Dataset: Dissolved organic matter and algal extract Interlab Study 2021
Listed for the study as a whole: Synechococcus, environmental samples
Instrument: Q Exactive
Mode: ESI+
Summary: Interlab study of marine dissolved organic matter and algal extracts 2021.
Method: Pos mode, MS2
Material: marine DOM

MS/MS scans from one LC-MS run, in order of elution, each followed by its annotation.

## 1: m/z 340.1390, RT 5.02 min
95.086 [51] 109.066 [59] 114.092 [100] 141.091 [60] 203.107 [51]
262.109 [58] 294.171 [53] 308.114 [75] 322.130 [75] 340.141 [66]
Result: The ion is C16H22NO7+.

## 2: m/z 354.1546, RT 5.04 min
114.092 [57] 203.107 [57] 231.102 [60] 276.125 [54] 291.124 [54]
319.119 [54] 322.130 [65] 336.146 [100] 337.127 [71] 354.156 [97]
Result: The ion is C17H24NO7+.

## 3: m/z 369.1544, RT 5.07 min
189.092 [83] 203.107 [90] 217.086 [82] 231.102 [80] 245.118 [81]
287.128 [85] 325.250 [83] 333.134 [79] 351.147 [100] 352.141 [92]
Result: Ion C18H25O8+, likely [M+H]+ of C18H24O8; structure open.

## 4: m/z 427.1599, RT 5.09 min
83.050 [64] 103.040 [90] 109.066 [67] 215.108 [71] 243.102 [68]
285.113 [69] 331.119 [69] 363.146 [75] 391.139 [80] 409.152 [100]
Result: Ion C20H27O10+, likely [M+H]+ of C20H26O10; structure open.

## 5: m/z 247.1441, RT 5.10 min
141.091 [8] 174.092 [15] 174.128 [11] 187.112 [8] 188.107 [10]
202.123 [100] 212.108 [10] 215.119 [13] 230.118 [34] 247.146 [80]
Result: The ion is C14H19N2O2+.

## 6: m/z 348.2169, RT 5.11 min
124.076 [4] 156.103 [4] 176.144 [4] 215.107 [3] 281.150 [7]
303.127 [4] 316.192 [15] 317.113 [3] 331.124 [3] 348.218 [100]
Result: The ion is C20H30NO4+.

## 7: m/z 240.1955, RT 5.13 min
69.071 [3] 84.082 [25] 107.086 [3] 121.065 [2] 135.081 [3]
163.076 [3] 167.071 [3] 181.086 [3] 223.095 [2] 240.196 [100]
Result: The ion is C14H26NO2+.

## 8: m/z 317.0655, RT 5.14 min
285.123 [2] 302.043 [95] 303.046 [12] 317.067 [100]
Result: The ion is C16H13O7+.

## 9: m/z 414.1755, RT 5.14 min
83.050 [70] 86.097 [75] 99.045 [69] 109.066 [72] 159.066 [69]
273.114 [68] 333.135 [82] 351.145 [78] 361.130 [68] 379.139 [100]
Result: The ion is C19H28NO9+.

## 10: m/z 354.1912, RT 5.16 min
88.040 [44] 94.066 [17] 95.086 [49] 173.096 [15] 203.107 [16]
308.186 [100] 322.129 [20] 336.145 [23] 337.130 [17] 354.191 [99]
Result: The ion is C18H28NO6+.

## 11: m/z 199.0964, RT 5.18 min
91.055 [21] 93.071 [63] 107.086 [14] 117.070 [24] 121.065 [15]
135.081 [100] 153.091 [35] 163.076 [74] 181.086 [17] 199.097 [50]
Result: Ion C10H15O4+, likely [M+H]+ of C10H14O4; structure open.

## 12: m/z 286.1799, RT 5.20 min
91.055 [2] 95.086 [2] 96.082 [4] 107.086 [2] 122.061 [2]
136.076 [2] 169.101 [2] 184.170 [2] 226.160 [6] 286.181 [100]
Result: The ion is C18H24NO2+.

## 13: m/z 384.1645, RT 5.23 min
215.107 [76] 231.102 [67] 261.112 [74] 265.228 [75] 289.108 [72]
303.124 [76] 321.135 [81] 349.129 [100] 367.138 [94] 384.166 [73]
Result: The ion is C18H26NO8+.

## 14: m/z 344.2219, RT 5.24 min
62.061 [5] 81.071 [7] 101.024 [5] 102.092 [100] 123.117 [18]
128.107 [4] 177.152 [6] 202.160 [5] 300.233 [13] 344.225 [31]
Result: The ion is C21H30NO3+.

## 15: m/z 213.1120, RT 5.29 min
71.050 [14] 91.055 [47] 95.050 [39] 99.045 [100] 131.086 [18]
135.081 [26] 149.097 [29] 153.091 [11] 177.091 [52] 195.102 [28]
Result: The ion is C11H17O4+.

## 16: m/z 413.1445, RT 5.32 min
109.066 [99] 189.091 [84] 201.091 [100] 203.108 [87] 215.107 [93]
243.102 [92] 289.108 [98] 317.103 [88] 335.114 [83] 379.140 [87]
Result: Ion C19H25O10+, likely [M+H]+ of C19H24O10; structure open.

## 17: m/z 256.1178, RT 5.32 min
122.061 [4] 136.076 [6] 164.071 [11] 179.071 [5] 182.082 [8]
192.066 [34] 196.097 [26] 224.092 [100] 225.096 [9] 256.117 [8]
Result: Ion C12H18NO5+, likely [M+H]+ of C12H17NO5; structure open.

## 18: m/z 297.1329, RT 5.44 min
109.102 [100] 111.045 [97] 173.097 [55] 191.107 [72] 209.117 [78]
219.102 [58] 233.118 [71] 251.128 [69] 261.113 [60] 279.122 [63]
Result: Ion C15H21O6+, likely [M+H]+ of C15H20O6; structure open.
Candidates for C15H20O6 [M+H]+, with the chance of each: Cyclocalopin A, CC1=CCC2(C(O)C1=O)C1C(C)COC(=O)C1OC2(C)O (11%) | something else (89%)

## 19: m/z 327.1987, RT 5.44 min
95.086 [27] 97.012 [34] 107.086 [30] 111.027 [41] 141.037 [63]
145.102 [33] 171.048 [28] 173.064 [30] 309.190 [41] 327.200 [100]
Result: The ion is C18H31O3S+.

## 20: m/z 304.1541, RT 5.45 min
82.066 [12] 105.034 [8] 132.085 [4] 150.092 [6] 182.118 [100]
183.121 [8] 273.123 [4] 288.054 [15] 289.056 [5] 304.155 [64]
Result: Ion C17H22NO4+, likely [M+H]+ of C17H21NO4; structure open.

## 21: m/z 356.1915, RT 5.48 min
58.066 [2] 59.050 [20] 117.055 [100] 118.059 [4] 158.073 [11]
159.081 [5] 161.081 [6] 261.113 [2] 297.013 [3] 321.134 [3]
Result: Ion C14H30NO9+, likely [M+NH4]+ of C14H26O9; structure open.
Candidates for C14H26O9 [M+NH4]+, with the chance of each: COC(=O)COCCOCCOCCOCCOCC(=O)OC (10%) | something else (90%)

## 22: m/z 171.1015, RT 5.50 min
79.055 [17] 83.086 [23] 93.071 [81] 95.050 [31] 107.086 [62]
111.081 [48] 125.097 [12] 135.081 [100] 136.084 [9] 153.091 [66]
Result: Ion C9H15O3+, likely [M+H]+ of C9H14O3; structure open.
Candidates for C9H14O3 [M+H]+, with the chance of each: 5-(4-oxopentyl)oxolan-2-one, CC(=O)CCCC1CCC(=O)O1 (29%) | 6-(3-oxobutyl)oxan-2-one, CC(=O)CCC1CCCC(=O)O1 (8%) | something else (63%)

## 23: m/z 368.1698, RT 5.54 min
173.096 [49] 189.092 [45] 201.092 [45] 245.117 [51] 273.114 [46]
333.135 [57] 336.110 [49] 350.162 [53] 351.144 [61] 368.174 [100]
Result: The ion is C18H26NO7+.

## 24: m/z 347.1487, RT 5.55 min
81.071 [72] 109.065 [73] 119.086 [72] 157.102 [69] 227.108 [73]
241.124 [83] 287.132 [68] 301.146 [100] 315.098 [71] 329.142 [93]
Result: Ion C19H23O6+, likely [M+H]+ of C19H22O6; structure open.

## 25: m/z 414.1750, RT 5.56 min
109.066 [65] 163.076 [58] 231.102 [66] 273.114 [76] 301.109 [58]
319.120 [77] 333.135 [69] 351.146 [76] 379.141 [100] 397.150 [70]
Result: Ion C19H28NO9+, likely [M+NH4]+ of C19H24O9; structure open.

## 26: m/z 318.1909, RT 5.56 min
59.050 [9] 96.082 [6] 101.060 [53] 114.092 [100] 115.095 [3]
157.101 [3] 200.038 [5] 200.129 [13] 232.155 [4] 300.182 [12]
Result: Ion C15H28NO6+, likely [M+H]+ of C15H27NO6; structure open. Class: Fatty Acyls.

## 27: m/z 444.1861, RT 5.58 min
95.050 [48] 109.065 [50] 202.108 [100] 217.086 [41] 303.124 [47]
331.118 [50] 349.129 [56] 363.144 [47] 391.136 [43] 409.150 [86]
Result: The ion is C20H30NO10+.

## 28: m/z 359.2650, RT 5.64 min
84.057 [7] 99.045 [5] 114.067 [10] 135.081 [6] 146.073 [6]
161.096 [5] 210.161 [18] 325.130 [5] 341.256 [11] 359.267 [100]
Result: Ion formula probably C17H35N4O4+.

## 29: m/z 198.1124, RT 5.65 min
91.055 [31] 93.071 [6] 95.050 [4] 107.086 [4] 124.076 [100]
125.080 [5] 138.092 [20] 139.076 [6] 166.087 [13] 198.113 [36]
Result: The ion is C10H16NO3+.

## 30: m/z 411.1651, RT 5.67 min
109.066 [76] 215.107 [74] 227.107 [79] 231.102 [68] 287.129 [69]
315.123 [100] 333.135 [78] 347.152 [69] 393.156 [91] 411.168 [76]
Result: Ion C20H27O9+, likely [M+H]+ of C20H26O9; structure open.

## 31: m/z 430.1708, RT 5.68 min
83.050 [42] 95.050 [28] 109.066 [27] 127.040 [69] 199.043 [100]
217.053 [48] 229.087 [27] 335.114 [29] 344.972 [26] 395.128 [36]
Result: The ion is C19H28NO10+.

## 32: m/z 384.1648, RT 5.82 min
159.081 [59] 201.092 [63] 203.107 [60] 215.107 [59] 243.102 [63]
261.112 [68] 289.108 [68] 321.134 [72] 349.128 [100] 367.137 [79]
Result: The ion is C18H26NO8+.

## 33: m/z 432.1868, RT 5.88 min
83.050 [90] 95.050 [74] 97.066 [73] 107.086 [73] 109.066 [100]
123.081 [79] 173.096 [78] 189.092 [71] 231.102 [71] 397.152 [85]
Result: The ion is C19H30NO10+. This ion alone may not settle the call.

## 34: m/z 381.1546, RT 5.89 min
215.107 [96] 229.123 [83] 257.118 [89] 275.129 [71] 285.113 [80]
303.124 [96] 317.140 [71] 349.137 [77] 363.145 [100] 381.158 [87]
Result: The ion is C19H25O8+.

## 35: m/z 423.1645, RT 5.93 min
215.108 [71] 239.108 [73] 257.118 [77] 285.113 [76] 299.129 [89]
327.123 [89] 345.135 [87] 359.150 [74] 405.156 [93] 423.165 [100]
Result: The ion is C21H27O9+.

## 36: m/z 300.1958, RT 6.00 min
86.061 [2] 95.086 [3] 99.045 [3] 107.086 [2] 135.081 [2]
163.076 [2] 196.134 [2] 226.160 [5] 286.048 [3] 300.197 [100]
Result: The ion is C19H26NO2+.

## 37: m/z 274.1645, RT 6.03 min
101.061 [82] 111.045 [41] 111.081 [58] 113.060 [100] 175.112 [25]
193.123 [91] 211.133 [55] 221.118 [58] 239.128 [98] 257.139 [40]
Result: The ion is C13H24NO5+.

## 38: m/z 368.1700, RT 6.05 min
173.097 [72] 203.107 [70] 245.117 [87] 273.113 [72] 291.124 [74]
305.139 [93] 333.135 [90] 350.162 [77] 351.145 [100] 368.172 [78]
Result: The ion is C18H26NO7+.
